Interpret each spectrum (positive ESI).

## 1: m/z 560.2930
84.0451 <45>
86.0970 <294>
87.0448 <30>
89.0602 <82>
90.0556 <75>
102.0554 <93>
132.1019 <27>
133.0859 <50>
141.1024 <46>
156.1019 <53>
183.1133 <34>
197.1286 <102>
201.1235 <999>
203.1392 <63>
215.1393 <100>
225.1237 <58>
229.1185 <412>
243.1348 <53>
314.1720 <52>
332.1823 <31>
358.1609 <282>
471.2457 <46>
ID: C24H42N5O10+; most likely C24H41N5O10 as [M+H]+. No structure assigned. Elutes at 4.2 min.
Assigned peaks: 84.0451 C4H6NO+; 86.0970 C5H12N+; 89.0602 C4H9O2+; 90.0556 C3H8NO2+; 102.0554 C4H8NO2+; 133.0859 C6H13O3+; 141.1024 C7H13N2O+; 156.1019 C8H14NO2+; 197.1286 C10H17N2O2+; 201.1235 C9H17N2O3+; 203.1392 C9H19N2O3+; 215.1393 C10H19N2O3+; 225.1237 C11H17N2O3+; 229.1185 C10H17N2O4+; 243.1348 C11H19N2O4+; 314.1720 C14H24N3O5+; 358.1609 C15H24N3O7+; 471.2457 C21H35N4O8+ (loss of C3H7NO2)

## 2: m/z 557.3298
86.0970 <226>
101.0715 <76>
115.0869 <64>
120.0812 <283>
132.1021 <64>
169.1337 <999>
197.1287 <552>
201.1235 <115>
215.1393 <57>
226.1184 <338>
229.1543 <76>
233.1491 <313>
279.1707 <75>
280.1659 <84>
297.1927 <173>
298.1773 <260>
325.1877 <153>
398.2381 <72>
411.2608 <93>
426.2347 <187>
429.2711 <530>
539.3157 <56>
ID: C25H45N6O8+; most likely C25H44N6O8 as [M+H]+. No structure assigned. Elutes at 4.3 min.
Assigned peaks: 86.0970 C5H12N+; 101.0715 C4H9N2O+; 115.0869 C5H11N2O+; 120.0812 C8H10N+; 132.1021 C6H14NO2+; 169.1337 C9H17N2O+; 197.1287 C10H17N2O2+; 201.1235 C9H17N2O3+; 215.1393 C10H19N2O3+; 226.1184 C10H16N3O3+; 229.1543 C11H21N2O3+; 233.1491 C10H21N2O4+; 279.1707 C15H23N2O3+; 280.1659 C14H22N3O3+; 297.1927 C14H25N4O3+; 298.1773 C14H24N3O4+; 325.1877 C15H25N4O4+; 411.2608 C20H35N4O5+; 426.2347 C19H32N5O6+; 429.2711 C20H37N4O6+

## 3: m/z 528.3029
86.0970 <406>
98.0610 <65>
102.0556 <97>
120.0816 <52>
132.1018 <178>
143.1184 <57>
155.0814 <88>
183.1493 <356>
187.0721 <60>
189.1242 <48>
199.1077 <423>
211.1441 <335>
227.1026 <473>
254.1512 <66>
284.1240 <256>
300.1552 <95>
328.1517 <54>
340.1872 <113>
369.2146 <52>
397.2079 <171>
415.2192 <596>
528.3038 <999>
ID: C24H42N5O8+; most likely C24H41N5O8 as [M+H]+. No structure assigned. Class: Polypeptides. Elutes at 4.3 min.
Assigned peaks: 86.0970 C5H12N+; 98.0610 C5H8NO+; 102.0556 C4H8NO2+; 120.0816 C8H10N+; 132.1018 C6H14NO2+; 143.1184 C7H15N2O+; 155.0814 C7H11N2O2+; 183.1493 C10H19N2O+; 187.0721 C7H11N2O4+; 189.1242 C8H17N2O3+; 199.1077 C9H15N2O3+; 211.1441 C11H19N2O2+; 227.1026 C10H15N2O4+; 254.1512 C12H20N3O3+; 284.1240 C12H18N3O5+; 300.1552 C13H22N3O5+; 328.1517 C14H22N3O6+; 340.1872 C16H26N3O5+; 369.2146 C17H29N4O5+; 397.2079 C18H29N4O6+; 415.2192 C18H31N4O7+; 528.3038 C24H42N5O8+ (precursor)

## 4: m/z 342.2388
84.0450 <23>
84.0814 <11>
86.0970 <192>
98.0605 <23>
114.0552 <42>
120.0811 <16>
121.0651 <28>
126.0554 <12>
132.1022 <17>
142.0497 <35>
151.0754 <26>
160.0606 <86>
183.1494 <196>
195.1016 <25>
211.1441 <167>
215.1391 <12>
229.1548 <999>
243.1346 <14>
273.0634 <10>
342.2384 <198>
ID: Putatively diprotin A (C17H31N3O4, [M+H]+): CCC(C)C(N)C(=O)N1CCCC1C(=O)NC(C(=O)O)C(C)CC A positional isomer or stereoisomer could give the same spectrum. (Carboxylic acids and derivatives). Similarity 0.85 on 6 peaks. Elutes at 4.4 min.
Assigned peaks: 86.0970 C5H12N+; 98.0605 C5H8NO+; 126.0554 C6H8NO2+; 132.1022 C6H14NO2+; 183.1494 C10H19N2O+; 211.1441 C11H19N2O2+; 229.1548 C11H21N2O3+; 342.2384 C17H32N3O4+ (precursor)

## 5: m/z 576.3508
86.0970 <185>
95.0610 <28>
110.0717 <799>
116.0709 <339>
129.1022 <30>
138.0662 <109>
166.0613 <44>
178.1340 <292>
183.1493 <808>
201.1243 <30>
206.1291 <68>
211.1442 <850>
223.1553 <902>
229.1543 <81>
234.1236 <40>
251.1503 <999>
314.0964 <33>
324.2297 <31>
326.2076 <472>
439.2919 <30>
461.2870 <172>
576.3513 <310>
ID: C28H46N7O6+; most likely C28H45N7O6 as [M+H]+. No structure assigned. Class: Polypeptides. Elutes at 4.4 min.
Assigned peaks: 86.0970 C5H12N+; 110.0717 C5H8N3+; 116.0709 C5H10NO2+; 138.0662 C6H8N3O+; 166.0613 C7H8N3O2+; 178.1340 C10H16N3+; 183.1493 C10H19N2O+; 206.1291 C11H16N3O+; 211.1442 C11H19N2O2+; 229.1543 C11H21N2O3+; 326.2076 C16H28N3O4+; 461.2870 C23H37N6O4+; 576.3513 C28H46N7O6+ (precursor)
Ranked candidates for C28H45N7O6 [M+H]+: 30% CC(C)CC(NC(=O)C1CCCN1C(=O)C(CC(C)C)NC(=O)C(N)Cc1cnc[nH]1)C(=O)N1CCCC1C(=O)O; 4% CC(C)CC(N)C(=O)NC(Cc1cnc[nH]1)C(=O)N1CCCC1C(=O)NC(CC(C)C)C(=O)N1CCCC1C(=O)O (in silico); 66% other

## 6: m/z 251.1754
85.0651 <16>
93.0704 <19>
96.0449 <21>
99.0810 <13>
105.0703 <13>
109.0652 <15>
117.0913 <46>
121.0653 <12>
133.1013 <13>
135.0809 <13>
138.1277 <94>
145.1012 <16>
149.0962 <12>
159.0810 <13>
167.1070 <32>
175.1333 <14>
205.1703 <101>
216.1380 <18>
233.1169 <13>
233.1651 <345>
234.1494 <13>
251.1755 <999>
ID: The ion is C14H23N2O2+. Elutes at 4.4 min.
Assigned peaks: 85.0651 C5H9O+; 93.0704 C7H9+; 96.0449 C5H6NO+; 109.0652 C7H9O+; 117.0913 C6H13O2+; 138.1277 C9H16N+; 145.1012 C11H13+; 167.1070 C10H15O2+ (loss of C4H8N2); 205.1703 C13H21N2+ (loss of CH2O2); 216.1380 C14H18NO+ (loss of H2O + NH3); 233.1651 C14H21N2O+ (loss of H2O); 251.1755 C14H23N2O2+ (precursor)

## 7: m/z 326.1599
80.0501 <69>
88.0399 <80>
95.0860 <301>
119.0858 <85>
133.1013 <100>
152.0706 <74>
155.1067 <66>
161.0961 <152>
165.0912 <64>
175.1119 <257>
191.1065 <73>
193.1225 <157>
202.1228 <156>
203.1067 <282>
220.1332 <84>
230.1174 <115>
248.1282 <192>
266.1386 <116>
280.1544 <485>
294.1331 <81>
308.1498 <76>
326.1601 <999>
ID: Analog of 3-Pyrrolidineacetic acid, 2-carboxy-4-[(1Z,3E,5R)-5-carboxy-1-methyl-1,3-hexadien-1-yl]-, (2S,3S,4S)- (CC(=CC=CC(C)C(=O)O)C1CNC(C(=O)O)C1CC(=O)O); mass difference +14.0157, +CH2. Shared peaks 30, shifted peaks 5. So [M+H]+ of C16H23NO6. Suggests one more CH2 (methylated form or homolog). The formula is firmer than the structure. Elutes at 4.4 min.
Assigned peaks: 80.0501 C5H6N+; 88.0399 C3H6NO2+; 95.0860 C7H11+; 119.0858 C9H11+; 133.1013 C10H13+; 152.0706 C8H10NO2+; 155.1067 C9H15O2+; 161.0961 C11H13O+; 165.0912 C10H13O2+; 175.1119 C12H15O+; 191.1065 C12H15O2+; 193.1225 C12H17O2+; 202.1228 C13H16NO+; 203.1067 C13H15O2+; 220.1332 C13H18NO2+; 230.1174 C14H16NO2+ (loss of C2H8O4); 248.1282 C14H18NO3+ (loss of C2H6O3); 266.1386 C14H20NO4+ (loss of C2H4O2); 280.1544 C15H22NO4+ (loss of CH2O2); 308.1498 C16H22NO5+ (loss of H2O); 326.1601 C16H24NO6+ (precursor)

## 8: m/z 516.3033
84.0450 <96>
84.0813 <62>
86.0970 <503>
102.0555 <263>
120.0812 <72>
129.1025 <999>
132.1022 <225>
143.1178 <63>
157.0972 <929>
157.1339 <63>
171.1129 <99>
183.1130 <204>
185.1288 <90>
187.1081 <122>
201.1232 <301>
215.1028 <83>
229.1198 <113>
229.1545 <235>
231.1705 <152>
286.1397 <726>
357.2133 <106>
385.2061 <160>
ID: C23H42N5O8+; most likely C23H41N5O8 as [M+H]+. No structure assigned. Class: Carboxylic acids and derivatives. Elutes at 4.4 min.
Assigned peaks: 84.0450 C4H6NO+; 84.0813 C5H10N+; 86.0970 C5H12N+; 102.0555 C4H8NO2+; 120.0812 C8H10N+; 129.1025 C6H13N2O+; 132.1022 C6H14NO2+; 143.1178 C7H15N2O+; 157.0972 C7H13N2O2+; 157.1339 C8H17N2O+; 171.1129 C8H15N2O2+; 183.1130 C9H15N2O2+; 185.1288 C9H17N2O2+; 187.1081 C8H15N2O3+; 201.1232 C9H17N2O3+; 215.1028 C9H15N2O4+; 229.1545 C11H21N2O3+; 231.1705 C11H23N2O3+; 286.1397 C12H20N3O5+; 357.2133 C16H29N4O5+

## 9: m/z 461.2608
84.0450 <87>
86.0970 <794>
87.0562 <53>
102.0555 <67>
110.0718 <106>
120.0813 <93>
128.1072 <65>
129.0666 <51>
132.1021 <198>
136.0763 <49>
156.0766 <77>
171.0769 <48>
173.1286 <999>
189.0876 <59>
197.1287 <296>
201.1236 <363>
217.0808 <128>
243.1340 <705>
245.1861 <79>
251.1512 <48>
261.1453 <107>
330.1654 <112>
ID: C20H37N4O8+; most likely C20H36N4O8 as [M+H]+. No structure assigned. Elutes at 4.5 min.
Assigned peaks: 84.0450 C4H6NO+; 86.0970 C5H12N+; 87.0562 C3H7N2O+; 102.0555 C4H8NO2+; 110.0718 C5H8N3+; 120.0813 C8H10N+; 128.1072 C7H14NO+; 129.0666 C5H9N2O2+; 132.1021 C6H14NO2+; 136.0763 C8H10NO+; 156.0766 C6H10N3O2+; 171.0769 C7H11N2O3+; 173.1286 C8H17N2O2+; 189.0876 C7H13N2O4+; 197.1287 C10H17N2O2+; 201.1236 C9H17N2O3+; 243.1340 C11H19N2O4+; 245.1861 C12H25N2O3+; 251.1512 C12H19N4O2+; 261.1453 C11H21N2O5+

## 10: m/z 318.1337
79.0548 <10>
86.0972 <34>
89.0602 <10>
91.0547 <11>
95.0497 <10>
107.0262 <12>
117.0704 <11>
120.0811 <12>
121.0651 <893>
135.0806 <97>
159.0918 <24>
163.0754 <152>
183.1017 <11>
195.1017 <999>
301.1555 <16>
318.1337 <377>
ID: Tentative composition C17H20NO5+. Elutes at 4.5 min.
Assigned peaks: 121.0651 C8H9O+; 135.0806 C9H11O+; 163.0754 C10H11O2+; 195.1017 C11H15O3+; 318.1337 C17H20NO5+ (precursor)

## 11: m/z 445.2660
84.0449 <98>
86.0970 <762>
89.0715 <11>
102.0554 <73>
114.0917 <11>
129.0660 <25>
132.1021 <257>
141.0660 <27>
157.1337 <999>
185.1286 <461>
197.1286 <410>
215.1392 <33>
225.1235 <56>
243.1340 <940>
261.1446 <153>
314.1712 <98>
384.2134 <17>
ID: C20H37N4O7+; most likely C20H36N4O7 as [M+H]+. No structure assigned. Class: Polypeptides. Elutes at 4.5 min.
Assigned peaks: 84.0449 C4H6NO+; 86.0970 C5H12N+; 102.0554 C4H8NO2+; 132.1021 C6H14NO2+; 157.1337 C8H17N2O+; 185.1286 C9H17N2O2+; 197.1286 C10H17N2O2+; 225.1235 C11H17N2O3+; 243.1340 C11H19N2O4+; 261.1446 C11H21N2O5+; 314.1712 C14H24N3O5+

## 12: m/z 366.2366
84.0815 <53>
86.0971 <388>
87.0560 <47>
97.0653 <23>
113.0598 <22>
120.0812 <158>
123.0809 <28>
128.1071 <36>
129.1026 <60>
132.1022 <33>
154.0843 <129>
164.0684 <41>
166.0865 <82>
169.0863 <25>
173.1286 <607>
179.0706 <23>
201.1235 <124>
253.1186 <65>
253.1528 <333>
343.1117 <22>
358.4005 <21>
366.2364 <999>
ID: C17H33N3NaO4+; most likely C17H33N3O4 as [M+Na]+. No structure assigned. Elutes at 4.6 min.
Assigned peaks: 84.0815 C5H10N+; 86.0971 C5H12N+; 87.0560 C3H7N2O+; 120.0812 C8H10N+; 123.0809 C8H11O+; 128.1071 C7H14NO+; 129.1026 C6H13N2O+; 132.1022 C6H14NO2+; 154.0843 C6H13NNaO2+; 164.0684 C7H11NNaO2+; 166.0865 C9H12NO2+; 169.0863 C9H13O3+; 173.1286 C8H17N2O2+; 201.1235 C9H17N2O3+; 253.1528 C11H22N2NaO3+; 366.2364 C17H33N3NaO4+ (precursor)

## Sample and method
Organism: Pseudo-nitzschia australis
Acquired on: Q Exactive
Study design: Non-targeted metabolomics of cell extracts from several Pseudo-nitzschia diatom species, compared with standards of domoic acid related compounds. The design compares species, with one extract per species.
Method: Q Exactive, positive mode, top5 DDA
Extract: 20% methanol
Material: cell extract
Title: Pseudonitzschia Cell Extracts 191228
